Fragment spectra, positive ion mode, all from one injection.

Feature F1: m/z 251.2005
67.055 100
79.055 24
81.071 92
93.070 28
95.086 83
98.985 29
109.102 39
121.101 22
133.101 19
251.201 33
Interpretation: The ion is C16H27O2+. (p = 1.00). Energy setting: 27.5.
Peak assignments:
  67.055 C5H7+
  79.055 C6H7+
  81.071 C6H9+
  93.070 C7H9+
  95.086 C7H11+
  109.102 C8H13+
  121.101 C9H13+
  133.101 C10H13+
  251.201 C16H27O2+ (precursor)

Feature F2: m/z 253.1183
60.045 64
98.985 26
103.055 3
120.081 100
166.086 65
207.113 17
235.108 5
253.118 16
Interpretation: [M+H]+ of C12H16N2O4: Ser-phe, NC(CO)C(=O)NC(Cc1ccccc1)C(=O)O, or an isomer much like it. Likely class: Carboxylic acids and derivatives. (p = 0.92). Energy setting: 27.5.
Peak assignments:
  60.045 C2H6NO+
  120.081 C8H10N+
  166.086 C9H12NO2+ (loss of C3H5NO2)
  207.113 C11H15N2O2+ (loss of CH2O2)
  235.108 C12H15N2O3+ (loss of H2O)
  253.118 C12H17N2O4+ (precursor)
Structure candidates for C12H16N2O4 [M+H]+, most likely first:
  Ser-phe, NC(CO)C(=O)NC(Cc1ccccc1)C(=O)O (92%)
  something else (8%)

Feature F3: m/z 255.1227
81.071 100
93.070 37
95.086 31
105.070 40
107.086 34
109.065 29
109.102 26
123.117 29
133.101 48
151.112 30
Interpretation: Likely formula C13H18O5 ([M+H]+, ion C13H19O5+). (p = 0.92). Energy setting: 27.5.
Peak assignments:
  81.071 C6H9+
  93.070 C7H9+
  95.086 C7H11+
  105.070 C8H9+
  107.086 C8H11+
  109.065 C7H9O+
  109.102 C8H13+
  123.117 C9H15+
  133.101 C10H13+
  151.112 C10H15O+

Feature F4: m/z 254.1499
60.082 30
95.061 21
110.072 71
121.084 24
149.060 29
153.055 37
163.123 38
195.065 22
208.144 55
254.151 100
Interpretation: Likely formula C12H19N3O3 ([M+H]+, ion C12H20N3O3+). Likely class: Carboxylic acids and derivatives. (p = 0.93). Energy setting: 27.5.
Peak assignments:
  60.082 C3H10N+
  95.061 C5H7N2+
  110.072 C5H8N3+
  149.060 C9H9O2+
  153.055 C8H9O3+
  163.123 C10H15N2+ (loss of C2H5NO3)
  208.144 C11H18N3O+ (loss of CH2O2)
  254.151 C12H20N3O3+ (precursor)

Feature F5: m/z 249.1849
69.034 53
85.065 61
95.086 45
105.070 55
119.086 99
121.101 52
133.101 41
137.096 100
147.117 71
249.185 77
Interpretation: The ion is C16H25O2+. (p = 1.00). Energy setting: 27.5.
Peak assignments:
  69.034 C4H5O+
  85.065 C5H9O+
  95.086 C7H11+
  105.070 C8H9+
  119.086 C9H11+
  121.101 C9H13+
  133.101 C10H13+
  137.096 C9H13O+
  147.117 C11H15+
  249.185 C16H25O2+ (precursor)

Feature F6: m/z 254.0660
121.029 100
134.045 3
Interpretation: The ion is C11H12NO6+. (p = 1.00). Energy setting: 27.5.
Peak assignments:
  121.029 C7H5O2+

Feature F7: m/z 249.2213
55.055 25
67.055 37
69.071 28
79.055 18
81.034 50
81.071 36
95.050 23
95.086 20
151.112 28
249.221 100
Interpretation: The ion is C17H29O+. (p = 1.00). Energy setting: 27.5.
Peak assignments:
  55.055 C4H7+
  67.055 C5H7+
  69.071 C5H9+
  79.055 C6H7+
  81.034 C5H5O+
  81.071 C6H9+
  95.050 C6H7O+
  95.086 C7H11+
  151.112 C10H15O+ (loss of C7H14)
  249.221 C17H29O+ (precursor)

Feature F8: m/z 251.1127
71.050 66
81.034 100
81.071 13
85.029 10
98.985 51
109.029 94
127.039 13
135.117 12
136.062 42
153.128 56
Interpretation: Likely formula C10H18O7 ([M+H]+, ion C10H19O7+). Likely class: Organooxygen compounds. (p = 0.92). Energy setting: 27.5.
Peak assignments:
  71.050 C4H7O+
  81.034 C5H5O+
  81.071 C6H9+
  85.029 C4H5O2+
  109.029 C6H5O2+
  127.039 C6H7O3+
Structure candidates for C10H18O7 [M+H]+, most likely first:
  [(2S,3R,5S,6R)-2,3,4,5,6-pentahydroxycyclohexyl] butanoate, CCCC(=O)OC1C(O)C(O)C(O)C(O)C1O (10%)
  CC(C)C(=O)OC1C(O)C(O)C(O)C(O)C1O (in silico) (3%)
  something else (87%)

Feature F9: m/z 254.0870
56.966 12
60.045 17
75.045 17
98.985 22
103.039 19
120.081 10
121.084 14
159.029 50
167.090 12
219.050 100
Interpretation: Likely formula C8H12O8 ([M+NH4]+, ion C8H16NO8+). (p = 0.98). Energy setting: 27.5.
Peak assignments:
  75.045 C3H7O2+
  103.039 C4H7O3+
  159.029 C6H7O5+ (loss of C2H9NO3)
  219.050 C8H11O7+ (loss of H2O + NH3)

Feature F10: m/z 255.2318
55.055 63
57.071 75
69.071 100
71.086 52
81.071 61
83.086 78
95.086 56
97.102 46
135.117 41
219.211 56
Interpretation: The ion is C16H31O2+. Likely class: Fatty Acyls. (p = 1.00). Energy setting: 27.5.
Peak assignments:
  55.055 C4H7+
  57.071 C4H9+
  69.071 C5H9+
  71.086 C5H11+
  81.071 C6H9+
  83.086 C6H11+
  95.086 C7H11+
  97.102 C7H13+
  135.117 C10H15+
  219.211 C16H27+ (loss of 2 H2O)

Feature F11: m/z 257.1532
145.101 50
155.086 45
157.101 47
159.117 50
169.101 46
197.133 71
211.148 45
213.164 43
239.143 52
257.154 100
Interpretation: The ion is C17H21O2+. (p = 1.00). Energy setting: 27.5.
Peak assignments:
  145.101 C11H13+
  155.086 C12H11+
  157.101 C12H13+
  159.117 C12H15+ (loss of C5H6O2)
  169.101 C13H13+ (loss of C4H8O2)
  197.133 C15H17+ (loss of C2H4O2)
  211.148 C16H19+ (loss of CH2O2)
  213.164 C16H21+ (loss of CO2)
  239.143 C17H19O+ (loss of H2O)
  257.154 C17H21O2+ (precursor)

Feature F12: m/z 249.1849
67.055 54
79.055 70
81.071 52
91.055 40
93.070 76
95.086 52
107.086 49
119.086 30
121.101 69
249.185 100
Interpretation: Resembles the [M+H]+ spectrum of FA 18:4 (m/z 277.2162); the precursor differs by -C2H4. That gives C16H24O2 ([M+H]+). Probably C2H4 fewer (chain two carbons shorter); the site is not known. The formula is firmer than the structure. Energy setting: 27.5.
Peak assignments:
  67.055 C5H7+
  79.055 C6H7+
  81.071 C6H9+
  91.055 C7H7+
  93.070 C7H9+
  95.086 C7H11+
  107.086 C8H11+
  119.086 C9H11+
  121.101 C9H13+
  249.185 C16H25O2+ (precursor)

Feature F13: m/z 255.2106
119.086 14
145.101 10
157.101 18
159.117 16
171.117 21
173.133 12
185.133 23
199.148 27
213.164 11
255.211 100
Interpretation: The ion is C19H27+. (p = 0.99). Energy setting: 27.5.
Peak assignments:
  119.086 C9H11+
  145.101 C11H13+
  157.101 C12H13+ (loss of C7H14)
  159.117 C12H15+ (loss of C7H12)
  171.117 C13H15+ (loss of C6H12)
  173.133 C13H17+ (loss of C6H10)
  185.133 C14H17+ (loss of C5H10)
  199.148 C15H19+ (loss of C4H8)
  213.164 C16H21+ (loss of C3H6)
  255.211 C19H27+ (precursor)

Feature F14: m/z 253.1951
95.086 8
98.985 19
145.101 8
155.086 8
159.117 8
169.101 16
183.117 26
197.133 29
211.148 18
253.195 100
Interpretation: The ion is C19H25+. (p = 1.00). Energy setting: 27.5.
Peak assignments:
  95.086 C7H11+
  145.101 C11H13+
  155.086 C12H11+ (loss of C7H14)
  159.117 C12H15+ (loss of C7H10)
  169.101 C13H13+ (loss of C6H12)
  183.117 C14H15+ (loss of C5H10)
  197.133 C15H17+ (loss of C4H8)
  211.148 C16H19+ (loss of C3H6)
  253.195 C19H25+ (precursor)

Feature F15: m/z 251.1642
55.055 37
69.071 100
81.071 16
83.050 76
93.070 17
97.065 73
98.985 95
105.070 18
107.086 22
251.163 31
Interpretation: The ion is C15H23O3+. (p = 1.00). Energy setting: 27.5.
Peak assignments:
  55.055 C4H7+
  69.071 C5H9+
  81.071 C6H9+
  83.050 C5H7O+
  93.070 C7H9+
  97.065 C6H9O+
  105.070 C8H9+
  107.086 C8H11+
  251.163 C15H23O3+ (precursor)

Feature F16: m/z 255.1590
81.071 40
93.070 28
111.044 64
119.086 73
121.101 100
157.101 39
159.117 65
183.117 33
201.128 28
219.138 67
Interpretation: Likely formula C14H22O4 ([M+H]+, ion C14H23O4+). (p = 0.95). Energy setting: 27.5.
Peak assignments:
  81.071 C6H9+
  93.070 C7H9+
  111.044 C6H7O2+
  119.086 C9H11+
  121.101 C9H13+
  157.101 C12H13+ (loss of C2H10O4)
  159.117 C12H15+ (loss of C2H8O4)
  183.117 C14H15+ (loss of H8O4)
  201.128 C14H17O+ (loss of 3 H2O)
  219.138 C14H19O2+ (loss of 2 H2O)

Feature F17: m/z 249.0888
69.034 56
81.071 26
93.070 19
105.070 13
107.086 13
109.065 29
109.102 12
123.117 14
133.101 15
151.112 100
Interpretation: The ion is C10H18O5P+. (p = 0.97). Energy setting: 27.5.
Peak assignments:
  69.034 C4H5O+
  81.071 C6H9+
  93.070 C7H9+
  105.070 C8H9+
  107.086 C8H11+
  109.065 C7H9O+
  109.102 C8H13+
  123.117 C9H15+
  133.101 C10H13+
  151.112 C10H15O+ (loss of H3PO4)

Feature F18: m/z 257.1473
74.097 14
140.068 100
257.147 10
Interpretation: The ion is C10H22N2NaO4+. (p = 0.96). Energy setting: 27.5.
Peak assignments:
  74.097 C4H12N+
  140.068 C5H11NNaO2+
  257.147 C10H22N2NaO4+ (precursor)

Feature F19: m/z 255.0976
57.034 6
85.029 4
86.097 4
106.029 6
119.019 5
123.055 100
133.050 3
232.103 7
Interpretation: C11H15N2O5, seen as [M]+. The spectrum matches Nicotinamide riboside, NC(=O)c1ccc[n+](C2OC(CO)C(O)C2O)c1 (MSI level 2). Energy setting: 27.5.
Peak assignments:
  57.034 C3H5O+
  85.029 C4H5O2+
  106.029 C6H4NO+
  123.055 C6H7N2O+
  133.050 C5H9O4+ from *C1OC(CO)C(O)C1O

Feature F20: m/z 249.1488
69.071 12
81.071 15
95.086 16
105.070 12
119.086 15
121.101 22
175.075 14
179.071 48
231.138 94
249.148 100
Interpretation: The ion is C15H21O3+. (p = 1.00). Energy setting: 27.5.
Peak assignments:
  69.071 C5H9+
  81.071 C6H9+
  95.086 C7H11+
  105.070 C8H9+
  119.086 C9H11+
  121.101 C9H13+
  175.075 C11H11O2+ (loss of C4H10O)
  179.071 C10H11O3+ (loss of C5H10)
  231.138 C15H19O2+ (loss of H2O)
  249.148 C15H21O3+ (precursor)

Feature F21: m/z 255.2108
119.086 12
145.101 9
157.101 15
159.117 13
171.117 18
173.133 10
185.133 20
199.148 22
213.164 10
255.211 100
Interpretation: The ion is C19H27+. (p = 0.99). Energy setting: 27.5.
Peak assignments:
  119.086 C9H11+
  145.101 C11H13+
  157.101 C12H13+ (loss of C7H14)
  159.117 C12H15+ (loss of C7H12)
  171.117 C13H15+ (loss of C6H12)
  173.133 C13H17+ (loss of C6H10)
  185.133 C14H17+ (loss of C5H10)
  199.148 C15H19+ (loss of C4H8)
  213.164 C16H21+ (loss of C3H6)
  255.211 C19H27+ (precursor)

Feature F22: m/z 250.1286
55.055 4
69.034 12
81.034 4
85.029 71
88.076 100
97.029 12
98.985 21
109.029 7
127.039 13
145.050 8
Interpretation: Likely formula C10H19NO6 ([M+H]+, ion C10H20NO6+). (p = 0.91). Energy setting: 27.5.
Peak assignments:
  55.055 C4H7+
  69.034 C4H5O+
  81.034 C5H5O+
  85.029 C4H5O2+
  88.076 C4H10NO+
  97.029 C5H5O2+
  109.029 C6H5O2+
  127.039 C6H7O3+
  145.050 C6H9O4+
Structure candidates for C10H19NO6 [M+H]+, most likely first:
  2-(hydroxymethyl)-6-morpholin-4-yloxane-3,4,5-triol, OCC1OC(N2CCOCC2)C(O)C(O)C1O (9%)
  N-[3,4,5-trihydroxy-6-(hydroxymethyl)oxan-2-yl]butanamide, CCCC(=O)NC1OC(CO)C(O)C(O)C1O (3%)
  something else (88%)

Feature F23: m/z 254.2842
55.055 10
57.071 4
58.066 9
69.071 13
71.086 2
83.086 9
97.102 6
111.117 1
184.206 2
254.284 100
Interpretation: Likely formula C17H35N ([M+H]+, ion C17H36N+). (p = 0.91). Energy setting: 27.5.
Peak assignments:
  55.055 C4H7+
  57.071 C4H9+
  58.066 C3H8N+
  69.071 C5H9+
  71.086 C5H11+
  83.086 C6H11+
  97.102 C7H13+
  111.117 C8H15+
  184.206 C12H26N+ (loss of C5H10)
  254.284 C17H36N+ (precursor)

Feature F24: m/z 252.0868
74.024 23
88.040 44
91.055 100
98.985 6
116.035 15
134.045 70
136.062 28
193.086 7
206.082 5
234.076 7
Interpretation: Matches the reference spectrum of Phenylacetylaspartic acid. Formula C12H13NO5, ion [M+H]+, structure O=C(O)CC(NC(=O)Cc1ccccc1)C(=O)O. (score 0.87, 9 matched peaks). Energy setting: 27.5.
Peak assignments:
  74.024 C2H4NO2+
  88.040 C3H6NO2+
  91.055 C7H7+ benzyl/tropylium
  116.035 C4H6NO3+
  134.045 C4H8NO4+ from *NC(CC(=O)O)C(=O)O
  206.082 C11H12NO3+ (loss of CH2O2)
  234.076 C12H12NO4+ (loss of H2O)

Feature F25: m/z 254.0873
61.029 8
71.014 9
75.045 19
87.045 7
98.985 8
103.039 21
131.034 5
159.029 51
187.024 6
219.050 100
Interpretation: Likely formula C8H12O8 ([M+NH4]+, ion C8H16NO8+). (p = 0.98). Energy setting: 27.5.
Peak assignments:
  61.029 C2H5O2+
  71.014 C3H3O2+
  75.045 C3H7O2+
  87.045 C4H7O2+
  103.039 C4H7O3+
  131.034 C5H7O4+
  159.029 C6H7O5+ (loss of C2H9NO3)
  187.024 C7H7O6+ (loss of CH9NO2)
  219.050 C8H11O7+ (loss of H2O + NH3)
Structure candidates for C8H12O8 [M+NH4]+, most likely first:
  COC(=O)C(O)C(O)(C(=O)OC)C(=O)OC (in silico) (13%)
  COC(=O)C(O)C(O)(CC(=O)O)C(=O)OC (9%)
  something else (78%)

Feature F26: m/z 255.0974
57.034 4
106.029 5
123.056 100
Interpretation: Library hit: Nicotinamide riboside; C11H15N2O5; [M]+; NC(=O)c1ccc[n+](C2OC(CO)C(O)C2O)c1. Regioisomers cannot be ruled out by MS2. Energy setting: 27.5.
Peak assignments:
  57.034 C3H5O+
  106.029 C6H4NO+
  123.056 C6H7N2O+

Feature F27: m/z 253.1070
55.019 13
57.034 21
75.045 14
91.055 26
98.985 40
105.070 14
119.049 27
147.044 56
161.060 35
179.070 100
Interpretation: The ion is C13H17O5+. (p = 1.00). Energy setting: 27.5.
Peak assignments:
  55.019 C3H3O+
  57.034 C3H5O+
  75.045 C3H7O2+
  91.055 C7H7+
  105.070 C8H9+
  119.049 C8H7O+
  147.044 C9H7O2+
  161.060 C10H9O2+ (loss of C3H8O3)
  179.070 C10H11O3+ (loss of C3H6O2)

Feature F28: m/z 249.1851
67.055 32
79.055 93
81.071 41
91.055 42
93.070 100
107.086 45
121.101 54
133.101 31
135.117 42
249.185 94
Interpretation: The ion is C16H25O2+. (p = 1.00). Energy setting: 27.5.
Peak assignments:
  67.055 C5H7+
  79.055 C6H7+
  81.071 C6H9+
  91.055 C7H7+
  93.070 C7H9+
  107.086 C8H11+
  121.101 C9H13+
  133.101 C10H13+
  135.117 C10H15+
  249.185 C16H25O2+ (precursor)

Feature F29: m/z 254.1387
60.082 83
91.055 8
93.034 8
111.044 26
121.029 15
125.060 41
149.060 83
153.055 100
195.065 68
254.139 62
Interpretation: The ion is C13H20NO4+. Likely class: Carboxylic acids and derivatives. (p = 1.00). Energy setting: 27.5.
Peak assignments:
  60.082 C3H10N+
  91.055 C7H7+
  93.034 C6H5O+
  111.044 C6H7O2+
  121.029 C7H5O2+
  125.060 C7H9O2+
  149.060 C9H9O2+
  153.055 C8H9O3+
  195.065 C10H11O4+ (loss of C3H9N)
  254.139 C13H20NO4+ (precursor)

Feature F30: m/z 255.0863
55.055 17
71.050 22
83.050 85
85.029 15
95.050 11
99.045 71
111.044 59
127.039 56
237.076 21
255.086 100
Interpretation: The ion is C12H15O6+. (p = 0.96). Energy setting: 27.5.
Peak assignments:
  55.055 C4H7+
  71.050 C4H7O+
  83.050 C5H7O+
  85.029 C4H5O2+
  95.050 C6H7O+
  99.045 C5H7O2+
  111.044 C6H7O2+
  127.039 C6H7O3+
  237.076 C12H13O5+ (loss of H2O)
  255.086 C12H15O6+ (precursor)

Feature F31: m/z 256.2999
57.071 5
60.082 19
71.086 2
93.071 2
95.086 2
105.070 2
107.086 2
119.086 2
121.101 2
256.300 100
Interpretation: The ion is C17H38N+. (p = 1.00). Energy setting: 27.5.
Peak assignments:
  57.071 C4H9+
  71.086 C5H11+
  256.300 C17H38N+ (precursor)

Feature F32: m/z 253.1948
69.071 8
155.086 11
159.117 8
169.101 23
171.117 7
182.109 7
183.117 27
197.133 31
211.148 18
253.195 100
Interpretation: The ion is C19H25+. (p = 0.99). Energy setting: 27.5.
Peak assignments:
  69.071 C5H9+
  155.086 C12H11+ (loss of C7H14)
  159.117 C12H15+ (loss of C7H10)
  169.101 C13H13+ (loss of C6H12)
  171.117 C13H15+ (loss of C6H10)
  182.109 C14H14+•
  183.117 C14H15+ (loss of C5H10)
  197.133 C15H17+ (loss of C4H8)
  211.148 C16H19+ (loss of C3H6)
  253.195 C19H25+ (precursor)

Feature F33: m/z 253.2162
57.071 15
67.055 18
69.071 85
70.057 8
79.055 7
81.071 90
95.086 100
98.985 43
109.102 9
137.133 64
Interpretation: The ion is C16H29O2+. (p = 1.00). Energy setting: 27.5.
Peak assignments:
  57.071 C4H9+
  67.055 C5H7+
  69.071 C5H9+
  79.055 C6H7+
  81.071 C6H9+
  95.086 C7H11+
  109.102 C8H13+
  137.133 C10H17+

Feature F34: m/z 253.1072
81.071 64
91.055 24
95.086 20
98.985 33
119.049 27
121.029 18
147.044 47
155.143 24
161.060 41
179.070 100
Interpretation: The ion is C13H17O5+. (p = 1.00). Energy setting: 27.5.
Peak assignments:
  81.071 C6H9+
  91.055 C7H7+
  95.086 C7H11+
  119.049 C8H7O+
  121.029 C7H5O2+
  147.044 C9H7O2+
  161.060 C10H9O2+ (loss of C3H8O3)
  179.070 C10H11O3+ (loss of C3H6O2)

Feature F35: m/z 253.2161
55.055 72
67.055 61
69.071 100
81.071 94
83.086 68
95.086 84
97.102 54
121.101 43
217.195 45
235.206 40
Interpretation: The ion is C16H29O2+. (p = 1.00). Energy setting: 27.5.
Peak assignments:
  55.055 C4H7+
  67.055 C5H7+
  69.071 C5H9+
  81.071 C6H9+
  83.086 C6H11+
  95.086 C7H11+
  97.102 C7H13+
  121.101 C9H13+
  217.195 C16H25+ (loss of 2 H2O)
  235.206 C16H27O+ (loss of H2O)

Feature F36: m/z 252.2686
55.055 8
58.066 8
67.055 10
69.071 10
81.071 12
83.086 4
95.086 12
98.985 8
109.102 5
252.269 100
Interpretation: The ion is C17H34N+. (p = 1.00). Energy setting: 27.5.
Peak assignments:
  55.055 C4H7+
  58.066 C3H8N+
  67.055 C5H7+
  69.071 C5H9+
  81.071 C6H9+
  83.086 C6H11+
  95.086 C7H11+
  109.102 C8H13+
  252.269 C17H34N+ (precursor)
Structure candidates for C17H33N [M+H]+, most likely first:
  N-ethylpentadeca-4,14-dien-1-amine, C=CCCCCCCCCC=CCCCNCC (10%)
  2-methyl-6-[(E)-undec-2-enyl]piperidine, CCCCCCCCC=CCC1CCCC(C)N1 (7%)
  C=CCCCCCCCCC=CCCCN(C)C (in silico) (3%)
  something else (80%)

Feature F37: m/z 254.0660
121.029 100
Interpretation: The ion is C11H12NO6+. Likely class: Carboxylic acids and derivatives. (p = 1.00). Energy setting: 27.5.
Peak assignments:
  121.029 C7H5O2+

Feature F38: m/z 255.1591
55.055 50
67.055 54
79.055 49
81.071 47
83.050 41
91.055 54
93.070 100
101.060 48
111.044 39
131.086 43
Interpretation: The ion is C14H23O4+. (p = 1.00). Energy setting: 27.5.
Peak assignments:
  55.055 C4H7+
  67.055 C5H7+
  79.055 C6H7+
  81.071 C6H9+
  83.050 C5H7O+
  91.055 C7H7+
  93.070 C7H9+
  101.060 C5H9O2+
  111.044 C6H7O2+
  131.086 C10H11+

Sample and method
Organism listed for the study: Solidago canadensis
Instrument: Q Exactive
Project: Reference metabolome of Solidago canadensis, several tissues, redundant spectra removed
